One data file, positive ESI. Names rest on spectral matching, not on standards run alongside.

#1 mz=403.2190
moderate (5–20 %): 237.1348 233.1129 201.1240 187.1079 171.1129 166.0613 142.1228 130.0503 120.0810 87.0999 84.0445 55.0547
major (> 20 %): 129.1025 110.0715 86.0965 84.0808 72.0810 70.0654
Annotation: C17H31N4O7+; most likely C17H30N4O7 as [M+H]+. No structure assigned. Confidence 0.90. tR 1.9 min.
Fragment ions: m/z 55.0547 C4H7+; m/z 70.0654 C4H8N+; m/z 72.0810 C4H10N+; m/z 84.0445 C4H6NO+; m/z 84.0808 C5H10N+; m/z 86.0965 C5H12N+; m/z 110.0715 C5H8N3+; m/z 120.0810 C8H10N+; m/z 129.1025 C6H13N2O+; m/z 130.0503 C5H8NO3+; m/z 142.1228 C8H16NO+; m/z 166.0613 C7H8N3O2+; m/z 171.1129 C8H15N2O2+; m/z 187.1079 C8H15N2O3+; m/z 201.1240 C9H17N2O3+; m/z 233.1129 C9H17N2O5+; m/z 237.1348 C11H17N4O2+

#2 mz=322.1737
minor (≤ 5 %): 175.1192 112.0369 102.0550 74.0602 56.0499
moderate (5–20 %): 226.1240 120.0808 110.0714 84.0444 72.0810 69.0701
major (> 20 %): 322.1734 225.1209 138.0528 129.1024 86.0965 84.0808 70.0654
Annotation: C14H25N3NaO4+; most likely C14H25N3O4 as [M+Na]+. No structure assigned. Confidence 0.92. tR 1.9 min.
Ranked candidates for C14H25N3O4 [M+Na]+: Leu-Ala-Pro, CC(C)CC(N)C(=O)NC(C)C(=O)N1CCCC1C(=O)O (0.16); Ile-Ala-Pro, CCC(C)C(N)C(=O)NC(C)C(=O)N1CCCC1C(=O)O (0.15); something else (0.69)
Fragment ions: m/z 56.0499 C3H6N+; m/z 69.0701 C5H9+; m/z 70.0654 C4H8N+; m/z 72.0810 C4H10N+; m/z 74.0602 C3H8NO+; m/z 84.0444 C4H6NO+; m/z 84.0808 C5H10N+; m/z 86.0965 C5H12N+; m/z 102.0550 C4H8NO2+; m/z 110.0714 C5H8N3+; m/z 112.0369 C3H7NNaO2+; m/z 120.0808 C8H10N+; m/z 129.1024 C6H13N2O+; m/z 138.0528 C5H9NNaO2+; m/z 225.1209 C9H18N2NaO3+ (C5H7NO lost); m/z 322.1734 precursor

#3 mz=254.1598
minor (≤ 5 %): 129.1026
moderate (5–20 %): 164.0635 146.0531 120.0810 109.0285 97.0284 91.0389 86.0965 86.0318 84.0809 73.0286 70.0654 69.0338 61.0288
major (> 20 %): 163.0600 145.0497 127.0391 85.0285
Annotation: C10H24NO6+; most likely C10H20O6 as [M+NH4]+. No structure assigned. Confidence 0.99. tR 2.0 min.
Ranked candidates for C10H20O6 [M+NH4]+: n-butyl-beta-d-fructopyranoside, CCCCOC1(CO)OCC(O)C(O)C1O (0.11); Butyl-a-glucopyranoside, CCCCOC1OC(CO)C(O)C(O)C1O (0.07); something else (0.82)
Fragment ions: m/z 61.0288 C2H5O2+; m/z 69.0338 C4H5O+; m/z 73.0286 C3H5O2+; m/z 85.0285 C4H5O2+; m/z 91.0389 C3H7O3+; m/z 97.0284 C5H5O2+; m/z 109.0285 C6H5O2+; m/z 127.0391 C6H7O3+

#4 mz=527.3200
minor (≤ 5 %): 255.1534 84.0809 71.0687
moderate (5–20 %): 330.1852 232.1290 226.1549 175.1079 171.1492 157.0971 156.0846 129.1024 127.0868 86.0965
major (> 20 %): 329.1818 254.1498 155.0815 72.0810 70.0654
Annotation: Ion formula C24H48KN4O6+; adduct and structure open. This ion alone may not settle the call. Confidence 0.93. tR 2.2 min.
Fragment ions: m/z 70.0654 C4H8N+; m/z 72.0810 C4H10N+; m/z 86.0965 C5H12N+; m/z 127.0868 C6H11N2O+; m/z 129.1024 C6H13N2O+; m/z 155.0815 C7H11N2O2+; m/z 157.0971 C7H13N2O2+; m/z 171.1492 C9H19N2O+; m/z 175.1079 C7H15N2O3+; m/z 226.1549 C11H20N3O2+; m/z 232.1290 C9H18N3O4+; m/z 254.1498 C12H20N3O3+; m/z 329.1818 C14H25N4O5+

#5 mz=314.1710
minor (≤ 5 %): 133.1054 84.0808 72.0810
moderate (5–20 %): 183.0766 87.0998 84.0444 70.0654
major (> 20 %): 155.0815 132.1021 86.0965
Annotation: C14H24N3O5+; most likely C14H23N3O5 as [M+H]+. No structure assigned. Confidence 0.86. tR 2.3 min.
Ranked candidates for C14H23N3O5 [M+H]+: CCC(C)C(NC(=O)C(C)NC(=O)C1CCC(=O)N1)C(=O)O (in silico) (0.08); CC(C)CC(NC(=O)C(C)NC(=O)C1CCC(=O)N1)C(=O)O (in silico) (0.03); something else (0.89)
Fragment ions: m/z 70.0654 C4H8N+; m/z 72.0810 C4H10N+; m/z 84.0444 C4H6NO+; m/z 86.0965 C5H12N+; m/z 132.1021 C6H14NO2+; m/z 155.0815 C7H11N2O2+; m/z 183.0766 C8H11N2O3+

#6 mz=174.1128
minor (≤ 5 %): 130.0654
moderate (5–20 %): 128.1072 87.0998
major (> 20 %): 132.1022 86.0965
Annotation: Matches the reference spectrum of N-acetyl-l-leucine. Formula C8H15NO3, ion [M+H]+, structure CC(=O)NC(CC(C)C)C(=O)O. Ambiguous: N-Acetyl-D-allo-isoleucine (CCC(C)C(N=C(C)O)C(=O)O) fits too. tR 2.4 min.
Fragment ions: m/z 86.0965 C5H12N+ (C3H4O3 lost); m/z 128.1072 C7H14NO+ (CH2O2 lost); m/z 132.1022 C6H14NO2+ (C2H2O lost)

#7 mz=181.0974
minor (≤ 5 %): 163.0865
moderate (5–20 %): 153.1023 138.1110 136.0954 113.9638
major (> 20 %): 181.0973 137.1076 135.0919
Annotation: Tentative composition C9H13N2O2+. Confidence 0.65. tR 2.4 min.
Fragment ions: m/z 135.0919 C8H11N2+ (CH2O2 lost); m/z 137.1076 C8H13N2+ (CO2 lost); m/z 153.1023 C8H13N2O+ (CO lost); m/z 181.0973 precursor

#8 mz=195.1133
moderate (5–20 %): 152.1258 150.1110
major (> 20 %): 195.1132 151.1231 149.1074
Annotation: C10H15N2O2+; most likely C10H14N2O2 as [M+H]+. No structure assigned. Confidence 0.93. tR 2.6 min.
Fragment ions: m/z 149.1074 C9H13N2+ (CH2O2 lost); m/z 151.1231 C9H15N2+ (CO2 lost); m/z 195.1132 precursor

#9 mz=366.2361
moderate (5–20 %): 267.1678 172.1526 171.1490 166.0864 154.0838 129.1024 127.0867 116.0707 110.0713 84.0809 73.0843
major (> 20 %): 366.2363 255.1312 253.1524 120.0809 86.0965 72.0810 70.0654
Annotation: C17H33N3NaO4+; most likely C17H33N3O4 as [M+Na]+. No structure assigned. Confidence 0.91. tR 2.6 min.
Fragment ions: m/z 70.0654 C4H8N+; m/z 72.0810 C4H10N+; m/z 84.0809 C5H10N+; m/z 86.0965 C5H12N+; m/z 110.0713 C5H8N3+; m/z 116.0707 C5H10NO2+; m/z 120.0809 C8H10N+; m/z 127.0867 C6H11N2O+; m/z 129.1024 C6H13N2O+; m/z 154.0838 C6H13NNaO2+; m/z 166.0864 C9H12NO2+; m/z 171.1490 C9H19N2O+; m/z 253.1524 C11H22N2NaO3+; m/z 255.1312 C10H20N2NaO4+; m/z 267.1678 C12H24N2NaO3+ (C5H9NO lost); m/z 366.2363 precursor

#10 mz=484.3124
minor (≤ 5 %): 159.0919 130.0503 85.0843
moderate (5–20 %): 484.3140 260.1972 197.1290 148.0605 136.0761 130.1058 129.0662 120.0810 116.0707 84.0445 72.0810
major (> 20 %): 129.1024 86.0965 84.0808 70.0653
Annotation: Ion formula C23H42N5O6+; adduct and structure open. Confidence 0.95. tR 2.8 min.
Fragment ions: m/z 70.0653 C4H8N+; m/z 72.0810 C4H10N+; m/z 84.0445 C4H6NO+; m/z 84.0808 C5H10N+; m/z 86.0965 C5H12N+; m/z 116.0707 C5H10NO2+; m/z 120.0810 C8H10N+; m/z 129.0662 C5H9N2O2+; m/z 129.1024 C6H13N2O+; m/z 136.0761 C8H10NO+; m/z 148.0605 C5H10NO4+; m/z 159.0919 C10H11N2+; m/z 197.1290 C10H17N2O2+; m/z 260.1972 C12H26N3O3+; m/z 484.3140 precursor

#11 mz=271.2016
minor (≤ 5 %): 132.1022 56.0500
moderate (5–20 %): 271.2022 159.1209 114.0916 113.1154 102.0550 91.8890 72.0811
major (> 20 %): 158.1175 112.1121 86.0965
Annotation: C14H27N2O3+; most likely C14H26N2O3 as [M+H]+. No structure assigned. Class: Carboxylic acids and derivatives. Confidence 0.96. tR 2.9 min.
Ranked candidates for C14H26N2O3 [M+H]+: CC(C)CC(NC(C)C(=O)NC1CCCC1)C(=O)O (0.45); CC(C)CC(NC(C)C(=O)N1CCCCC1)C(=O)O (0.19); something else (0.36)
Fragment ions: m/z 56.0500 C3H6N+; m/z 72.0811 C4H10N+; m/z 86.0965 C5H12N+; m/z 102.0550 C4H8NO2+; m/z 112.1121 C7H14N+; m/z 114.0916 C6H12NO+; m/z 158.1175 C8H16NO2+; m/z 271.2022 precursor

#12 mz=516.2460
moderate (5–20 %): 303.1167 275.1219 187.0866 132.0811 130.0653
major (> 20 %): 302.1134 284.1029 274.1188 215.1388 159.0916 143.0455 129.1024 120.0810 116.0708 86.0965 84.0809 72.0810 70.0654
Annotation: C25H34N5O7+; most likely C25H33N5O7 as [M+H]+. No structure assigned. Confidence 0.96. tR 2.9 min.
Ranked candidates for C25H33N5O7 [M+H]+: CC(C)C(NC(=O)C(Cc1c[nH]c2ccccc12)NC(=O)C(N)CC(=O)O)C(=O)N1CCCC1C(=O)O (in silico) (0.22); something else (0.78)
Fragment ions: m/z 70.0654 C4H8N+; m/z 72.0810 C4H10N+; m/z 84.0809 C5H10N+; m/z 86.0965 C5H12N+; m/z 116.0708 C5H10NO2+; m/z 120.0810 C8H10N+; m/z 129.1024 C6H13N2O+; m/z 130.0653 C9H8N+; m/z 132.0811 C9H10N+; m/z 143.0455 C5H7N2O3+; m/z 159.0916 C10H11N2+; m/z 187.0866 C11H11N2O+; m/z 215.1388 C10H19N2O3+; m/z 274.1188 C14H16N3O3+; m/z 284.1029 C15H14N3O3+; m/z 302.1134 C15H16N3O4+

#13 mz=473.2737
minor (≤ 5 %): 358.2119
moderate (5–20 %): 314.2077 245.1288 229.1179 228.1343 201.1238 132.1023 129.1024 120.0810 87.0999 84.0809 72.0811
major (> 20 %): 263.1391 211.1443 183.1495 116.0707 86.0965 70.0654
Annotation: C25H37N4O5+; most likely C25H36N4O5 as [M+H]+. No structure assigned. Confidence 0.95. tR 2.9 min.
Ranked candidates for C25H36N4O5 [M+H]+: CCC(C)C(N)C(=O)N1CCCC1C(=O)N1CCCC1C(=O)NC(Cc1ccccc1)C(=O)O (in silico) (0.12); CC(C)CC(N)C(=O)N1CCCC1C(=O)N1CCCC1C(=O)NC(Cc1ccccc1)C(=O)O (in silico) (0.06); something else (0.82)
Fragment ions: m/z 70.0654 C4H8N+; m/z 72.0811 C4H10N+; m/z 84.0809 C5H10N+; m/z 86.0965 C5H12N+; m/z 116.0707 C5H10NO2+; m/z 120.0810 C8H10N+; m/z 129.1024 C6H13N2O+; m/z 132.1023 C6H14NO2+; m/z 183.1495 C10H19N2O+; m/z 201.1238 C9H17N2O3+; m/z 211.1443 C11H19N2O2+; m/z 228.1343 C10H18N3O3+; m/z 229.1179 C10H17N2O4+; m/z 245.1288 C14H17N2O2+; m/z 263.1391 C14H19N2O3+; m/z 314.2077 C15H28N3O4+; m/z 358.2119 C20H28N3O3+

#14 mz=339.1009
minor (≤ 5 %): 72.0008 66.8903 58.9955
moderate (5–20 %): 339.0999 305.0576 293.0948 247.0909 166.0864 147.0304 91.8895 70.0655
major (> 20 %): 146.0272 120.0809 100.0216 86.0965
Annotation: C15H19N2O5S+; most likely C15H18N2O5S as [M+H]+. No structure assigned. Confidence 0.96. tR 3.0 min.
Ranked candidates for C15H18N2O5S [M+H]+: CC1(C(=O)NC(Cc2ccccc2)C(=O)O)NC(C(=O)O)CS1 (in silico) (0.19); O=C(O)C(Cc1ccccc1)NC(=O)C1CSCC(C(=O)O)N1 (in silico) (0.03); something else (0.78)
Fragment ions: m/z 58.9955 C2H3S+; m/z 70.0655 C4H8N+; m/z 86.0965 C5H12N+; m/z 100.0216 C4H6NS+; m/z 120.0809 C8H10N+; m/z 146.0272 C5H8NO2S+; m/z 166.0864 C9H12NO2+; m/z 247.0909 C13H15N2OS+ (C2H4O4 lost); m/z 293.0948 C14H17N2O3S+ (CH2O2 lost); m/z 339.0999 precursor

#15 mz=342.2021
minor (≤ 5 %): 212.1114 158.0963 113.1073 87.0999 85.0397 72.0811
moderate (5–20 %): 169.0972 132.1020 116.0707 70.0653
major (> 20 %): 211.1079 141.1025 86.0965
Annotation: Tentative composition C16H28N3O5+. Confidence 0.82. tR 3.0 min.
Fragment ions: m/z 70.0653 C4H8N+; m/z 86.0965 C5H12N+; m/z 116.0707 C5H10NO2+; m/z 132.1020 C6H14NO2+; m/z 141.1025 C7H13N2O+; m/z 169.0972 C8H13N2O2+; m/z 211.1079 C10H15N2O3+

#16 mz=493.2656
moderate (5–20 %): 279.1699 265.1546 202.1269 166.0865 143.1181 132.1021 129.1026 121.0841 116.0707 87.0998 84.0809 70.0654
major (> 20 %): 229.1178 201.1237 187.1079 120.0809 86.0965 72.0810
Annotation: C24H37N4O7+; most likely C24H36N4O7 as [M+H]+. No structure assigned. Class: Polypeptides. Confidence 1.00. tR 3.0 min.
Fragment ions: m/z 70.0654 C4H8N+; m/z 72.0810 C4H10N+; m/z 84.0809 C5H10N+; m/z 86.0965 C5H12N+; m/z 116.0707 C5H10NO2+; m/z 120.0809 C8H10N+; m/z 129.1026 C6H13N2O+; m/z 132.1021 C6H14NO2+; m/z 143.1181 C7H15N2O+; m/z 166.0865 C9H12NO2+; m/z 187.1079 C8H15N2O3+; m/z 201.1237 C9H17N2O3+; m/z 229.1178 C10H17N2O4+; m/z 265.1546 C14H21N2O3+; m/z 279.1699 C15H23N2O3+

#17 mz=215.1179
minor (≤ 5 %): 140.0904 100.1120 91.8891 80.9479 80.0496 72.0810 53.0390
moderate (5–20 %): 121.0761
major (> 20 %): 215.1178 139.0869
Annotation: C13H15N2O+; most likely C13H14N2O as [M+H]+. No structure assigned. Confidence 0.98. tR 3.1 min.
Fragment ions: m/z 53.0390 C4H5+; m/z 72.0810 C4H10N+; m/z 80.0496 C5H6N+; m/z 121.0761 C7H9N2+ (C6H6O lost); m/z 139.0869 C7H11N2O+ (C6H4 lost); m/z 215.1178 precursor

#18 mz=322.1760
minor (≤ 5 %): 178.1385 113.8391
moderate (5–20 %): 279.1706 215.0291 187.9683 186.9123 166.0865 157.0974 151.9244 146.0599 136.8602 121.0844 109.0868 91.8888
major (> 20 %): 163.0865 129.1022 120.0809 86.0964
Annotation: C16H24N3O4+; most likely C16H23N3O4 as [M+H]+. No structure assigned. Class: Carboxylic acids and derivatives. Confidence 0.98. tR 3.2 min.
Ranked candidates for C16H23N3O4 [M+H]+: CC(C)CC(NC(N)=O)C(=O)NC(Cc1ccccc1)C(=O)O (in silico) (0.07); CCC(C)C(NC(N)=O)C(=O)NC(Cc1ccccc1)C(=O)O (in silico) (0.04); something else (0.89)
Fragment ions: m/z 86.0964 C5H12N+; m/z 120.0809 C8H10N+; m/z 129.1022 C6H13N2O+; m/z 146.0599 C9H8NO+; m/z 157.0974 C7H13N2O2+; m/z 163.0865 C9H11N2O+; m/z 166.0865 C9H12NO2+; m/z 279.1706 C15H23N2O3+ (HNCO lost)

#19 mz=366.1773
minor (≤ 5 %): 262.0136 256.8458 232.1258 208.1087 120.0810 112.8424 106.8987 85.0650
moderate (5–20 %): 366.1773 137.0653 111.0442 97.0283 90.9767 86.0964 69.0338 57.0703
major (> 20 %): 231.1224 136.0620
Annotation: C16H24N5O5+; most likely C16H23N5O5 as [M+H]+. No structure assigned. Class: Purine nucleosides. Confidence 0.97. tR 3.3 min.
Fragment ions: m/z 57.0703 C4H9+; m/z 69.0338 C4H5O+; m/z 86.0964 C5H12N+; m/z 97.0283 C5H5O2+; m/z 111.0442 C6H7O2+; m/z 136.0620 C5H6N5+; m/z 208.1087 C10H14N3O2+; m/z 231.1224 C11H19O5+; m/z 366.1773 precursor

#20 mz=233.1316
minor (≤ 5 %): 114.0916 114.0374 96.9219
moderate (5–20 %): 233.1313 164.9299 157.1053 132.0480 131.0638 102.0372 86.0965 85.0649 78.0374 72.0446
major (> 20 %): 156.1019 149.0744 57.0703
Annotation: C10H21N2O2S+; most likely C10H20N2O2S as [M+H]+. No structure assigned. Class: Carboxylic acids and derivatives. Confidence 0.99. tR 3.4 min.
Ranked candidates for C10H20N2O2S [M+H]+: CCC(C)C(=O)NCCC(=O)NCCS (in silico) (0.15); something else (0.85)
Fragment ions: m/z 57.0703 C4H9+; m/z 72.0446 C3H6NO+; m/z 78.0374 C2H8NS+; m/z 85.0649 C5H9O+; m/z 86.0965 C5H12N+; m/z 102.0372 C4H8NS+; m/z 131.0638 C5H11N2S+; m/z 132.0480 C5H10NOS+; m/z 149.0744 C5H13N2OS+ (C5H8O lost); m/z 156.1019 C8H14NO2+ (C2H7NS lost); m/z 233.1313 precursor

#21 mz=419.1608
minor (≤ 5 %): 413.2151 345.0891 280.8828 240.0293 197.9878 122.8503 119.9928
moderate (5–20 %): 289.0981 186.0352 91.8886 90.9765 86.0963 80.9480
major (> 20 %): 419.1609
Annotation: C19H28N2NaO5S+; most likely C19H28N2O5S as [M+Na]+. No structure assigned. This ion alone may not settle the call. Confidence 0.92. tR 3.5 min.
Fragment ions: m/z 86.0963 C5H12N+; m/z 119.9928 C2H2NO5+; m/z 186.0352 C9H9NNaS+; m/z 240.0293 C8H11NNaO4S+; m/z 289.0981 C13H18N2NaO2S+; m/z 345.0891 C15H18N2NaO4S+ (C4H10O lost); m/z 419.1609 precursor

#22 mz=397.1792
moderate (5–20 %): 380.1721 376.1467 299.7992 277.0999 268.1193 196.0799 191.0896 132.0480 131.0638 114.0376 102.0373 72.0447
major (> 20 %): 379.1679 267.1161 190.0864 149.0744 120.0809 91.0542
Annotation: C19H29N2O5S+; most likely C19H28N2O5S as [M+H]+. No structure assigned. Confidence 0.96. tR 3.5 min.
Ranked candidates for C19H28N2O5S [M+H]+: CC(C)(CO)C(O)C(=O)NCCC(=O)NCCSC(=O)Cc1ccccc1 (in silico) (0.21); something else (0.79)
Fragment ions: m/z 72.0447 C3H6NO+; m/z 91.0542 C7H7+; m/z 102.0373 C4H8NS+; m/z 114.0376 C5H8NS+; m/z 120.0809 C8H10N+; m/z 131.0638 C5H11N2S+; m/z 132.0480 C5H10NOS+; m/z 149.0744 C5H13N2OS+; m/z 190.0864 C11H12NO2+; m/z 196.0799 C10H14NOS+; m/z 267.1161 C13H19N2O2S+; m/z 277.0999 C14H17N2O2S+; m/z 379.1679 C19H27N2O4S+ (H2O lost)

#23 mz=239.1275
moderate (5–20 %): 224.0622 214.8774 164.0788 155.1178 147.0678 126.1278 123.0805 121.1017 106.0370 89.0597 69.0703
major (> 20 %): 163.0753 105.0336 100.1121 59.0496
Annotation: C13H19O4+; most likely C13H18O4 as [M+H]+. No structure assigned. Class: Benzene and substituted derivatives. Confidence 0.97. tR 3.9 min.
Ranked candidates for C13H18O4 [M+H]+: 1-(1-hydroxypropan-2-yloxy)propan-2-yl benzoate, CC(CO)OCC(C)OC(=O)c1ccccc1 (0.05); 3-(3-hydroxypropoxy)propyl benzoate, O=C(OCCCOCCCO)c1ccccc1 (0.04); 1-(2-hydroxypropoxy)propan-2-yl benzoate, CC(O)COCC(C)OC(=O)c1ccccc1 (0.03); something else (0.88)
Fragment ions: m/z 59.0496 C3H7O+; m/z 69.0703 C5H9+; m/z 89.0597 C4H9O2+; m/z 105.0336 C7H5O+; m/z 121.1017 C9H13+; m/z 123.0805 C8H11O+; m/z 163.0753 C10H11O2+ (C3H8O2 lost)

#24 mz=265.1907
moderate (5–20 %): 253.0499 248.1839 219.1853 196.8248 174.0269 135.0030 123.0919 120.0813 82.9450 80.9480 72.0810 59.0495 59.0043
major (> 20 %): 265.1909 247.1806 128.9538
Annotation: Ion formula C15H25N2O2+; adduct and structure open. Confidence 0.96. tR 4.0 min.
Fragment ions: m/z 59.0495 C3H7O+; m/z 72.0810 C4H10N+; m/z 120.0813 C8H10N+; m/z 123.0919 C7H11N2+; m/z 219.1853 C14H23N2+ (CH2O2 lost); m/z 247.1806 C15H23N2O+ (H2O lost); m/z 265.1909 precursor

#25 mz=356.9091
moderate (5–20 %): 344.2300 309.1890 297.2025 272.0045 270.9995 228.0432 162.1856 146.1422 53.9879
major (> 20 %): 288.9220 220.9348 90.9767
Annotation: No confident match or formula. tR 4.5 min.

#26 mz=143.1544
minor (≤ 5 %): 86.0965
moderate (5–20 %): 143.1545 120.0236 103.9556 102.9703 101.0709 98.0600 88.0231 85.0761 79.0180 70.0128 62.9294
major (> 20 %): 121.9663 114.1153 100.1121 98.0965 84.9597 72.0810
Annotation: Ion formula C8H19N2+; adduct and structure open. Confidence 0.90. tR 4.7 min.
Fragment ions: m/z 72.0810 C4H10N+ (C4H9N lost); m/z 85.0761 C4H9N2+ (C4H10 lost); m/z 86.0965 C5H12N+ (C3H7N lost); m/z 98.0965 C6H12N+ (C2H7N lost); m/z 100.1121 C6H14N+ (C2H5N lost); m/z 143.1545 precursor

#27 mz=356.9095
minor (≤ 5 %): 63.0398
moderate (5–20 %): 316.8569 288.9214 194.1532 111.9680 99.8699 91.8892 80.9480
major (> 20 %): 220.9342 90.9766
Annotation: No annotation. tR 4.7 min.

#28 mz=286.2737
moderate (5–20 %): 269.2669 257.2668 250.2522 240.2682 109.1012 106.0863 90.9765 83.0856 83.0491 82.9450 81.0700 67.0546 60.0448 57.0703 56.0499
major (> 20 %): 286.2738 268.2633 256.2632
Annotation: Ion formula C17H36NO2+; adduct and structure open. Confidence 1.00. tR 4.8 min.
Ranked candidates for C17H35NO2 [M+H]+: 3-dehydro-15-methylhexadecasphinganine, CC(C)CCCCCCCCCCCC(=O)C(N)CO (0.14); 2-amino-1-hydroxyheptadecan-3-one, CCCCCCCCCCCCCCC(=O)C(N)CO (0.04); something else (0.82)
Fragment ions: m/z 56.0499 C3H6N+; m/z 57.0703 C4H9+; m/z 60.0448 C2H6NO+; m/z 67.0546 C5H7+; m/z 81.0700 C6H9+; m/z 83.0491 C5H7O+; m/z 83.0856 C6H11+; m/z 106.0863 C4H12NO2+; m/z 109.1012 C8H13+; m/z 240.2682 C16H34N+ (CH2O2 lost); m/z 250.2522 C17H32N+ (2 H2O lost); m/z 256.2632 C16H34NO+ (CH2O lost); m/z 268.2633 C17H34NO+ (H2O lost); m/z 286.2738 precursor

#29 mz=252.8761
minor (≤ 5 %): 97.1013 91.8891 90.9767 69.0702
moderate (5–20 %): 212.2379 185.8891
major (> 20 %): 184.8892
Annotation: Not annotated. tR 6.6 min.

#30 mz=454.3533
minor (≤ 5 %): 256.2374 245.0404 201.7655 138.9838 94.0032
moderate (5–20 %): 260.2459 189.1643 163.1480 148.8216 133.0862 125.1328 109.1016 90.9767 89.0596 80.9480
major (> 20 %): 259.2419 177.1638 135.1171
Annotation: C26H48NO5+; most likely C26H44O5 as [M+NH4]+. No structure assigned. Class: Prenol lipids. Confidence 0.93. tR 6.7 min.
Ranked candidates for C26H44O5 [M+NH4]+: CC(C)C1=CC2CCC3C(C)(C(=O)OCCOCCOCCO)CCCC3(C)C2CC1 (in silico) (0.12); something else (0.88)
Fragment ions: m/z 109.1016 C8H13+; m/z 125.1328 C9H17+; m/z 135.1171 C10H15+; m/z 163.1480 C12H19+; m/z 177.1638 C13H21+; m/z 189.1643 C14H21+; m/z 259.2419 C19H31+

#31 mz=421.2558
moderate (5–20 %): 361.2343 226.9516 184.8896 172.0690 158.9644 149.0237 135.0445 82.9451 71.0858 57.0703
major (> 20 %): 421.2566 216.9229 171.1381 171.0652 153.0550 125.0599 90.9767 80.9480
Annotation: Ion formula C22H38NaO6+; adduct and structure open. Class: Carboxylic acids and derivatives. This ion alone may not settle the call. Confidence 0.91. tR 6.7 min.
Fragment ions: m/z 57.0703 C4H9+; m/z 71.0858 C5H11+; m/z 125.0599 C7H9O2+; m/z 135.0445 C8H7O2+; m/z 149.0237 C8H5O3+; m/z 153.0550 C8H9O3+; m/z 171.0652 C8H11O4+; m/z 171.1381 C10H19O2+; m/z 361.2343 C20H34NaO4+ (C2H4O2 lost); m/z 421.2566 precursor

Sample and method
Organism: Parabacteroides goldsteinii
Acquired on: Q Exactive
Study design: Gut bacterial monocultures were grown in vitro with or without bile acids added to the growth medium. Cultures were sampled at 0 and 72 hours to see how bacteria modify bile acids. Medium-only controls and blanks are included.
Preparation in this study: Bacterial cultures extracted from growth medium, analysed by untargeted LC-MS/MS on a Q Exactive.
Time: 72 h
Material: bacterial culture
Treatment: no bile acids (control)
Strain: G000969835 | Parabacteroides goldsteinii CL02T12C30
Study: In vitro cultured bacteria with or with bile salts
Keywords: Bile acids, Mono-culture
MassIVE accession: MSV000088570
